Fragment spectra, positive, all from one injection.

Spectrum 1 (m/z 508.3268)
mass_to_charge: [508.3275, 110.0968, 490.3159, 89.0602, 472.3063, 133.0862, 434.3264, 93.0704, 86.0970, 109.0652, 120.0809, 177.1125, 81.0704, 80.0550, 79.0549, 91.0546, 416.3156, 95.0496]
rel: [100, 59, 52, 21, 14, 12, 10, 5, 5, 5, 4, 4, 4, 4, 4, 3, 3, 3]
assignment: ["C28H46NO7+ (precursor)", "C7H12N+", "C28H44NO6+ (H2O lost)", null, "C28H42NO5+ (2 H2O lost)", null, "C26H44NO4+ (C2H2O3 lost)", "C7H9+", "C5H12N+", "C7H9O+", "C8H10N+", null, "C6H9+", null, "C6H7+", "C7H7+", "C26H42NO3+ (C2H4O4 lost)", "C6H7O+"]
Result: Composition C28H46NO7+; not identified further. It comes off at 6.2 min.

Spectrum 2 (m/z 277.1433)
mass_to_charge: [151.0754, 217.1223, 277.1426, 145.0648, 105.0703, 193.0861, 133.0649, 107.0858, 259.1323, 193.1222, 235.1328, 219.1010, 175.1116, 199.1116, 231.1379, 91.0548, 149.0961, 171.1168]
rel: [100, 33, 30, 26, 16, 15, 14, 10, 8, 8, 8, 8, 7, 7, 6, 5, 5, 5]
assignment: ["C9H11O2+", "C14H17O2+ (C2H4O2 lost)", "C16H21O4+ (precursor)", "C10H9O+", "C8H9+", "C11H13O3+ (C5H8O lost)", "C9H9O+", "C8H11+", "C16H19O3+ (H2O lost)", "C12H17O2+ (C4H4O2 lost)", "C14H19O3+ (C2H2O lost)", "C13H15O3+ (C3H6O lost)", "C12H15O+", "C14H15O+ (C2H6O3 lost)", "C15H19O2+ (CH2O2 lost)", "C7H7+", "C10H13O+", "C13H15+"]
Result: Composition C16H21O4+; not identified further. It comes off at 6.3 min.

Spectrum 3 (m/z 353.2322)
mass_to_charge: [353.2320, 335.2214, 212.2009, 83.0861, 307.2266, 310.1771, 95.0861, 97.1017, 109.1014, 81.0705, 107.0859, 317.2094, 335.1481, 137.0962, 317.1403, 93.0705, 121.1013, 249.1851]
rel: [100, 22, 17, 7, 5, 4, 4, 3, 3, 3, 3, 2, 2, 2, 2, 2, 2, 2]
assignment: ["C20H33O5+ (precursor)", "C20H31O4+ (H2O lost)", null, "C6H11+", "C19H31O3+ (CH2O2 lost)", "C17H26O5+•", "C7H11+", "C7H13+", "C8H13+", "C6H9+", "C8H11+", null, null, "C9H13O+", null, "C7H9+", "C9H13+", "C16H25O2+"]
Result: Composition C20H33O5+; not identified further. It comes off at 6.3 min.

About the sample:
Source given for the study: environmental samples
Instrument: Q Exactive
Preparation in this study: Seawater organic matter extracted (PPL solid phase extraction); LC-MS/MS on Q Exactive, positive mode, DDA versus IODA acquisition.
Material: seawater dissolved organic matter
Method: IODA acquisition, positive mode
Project: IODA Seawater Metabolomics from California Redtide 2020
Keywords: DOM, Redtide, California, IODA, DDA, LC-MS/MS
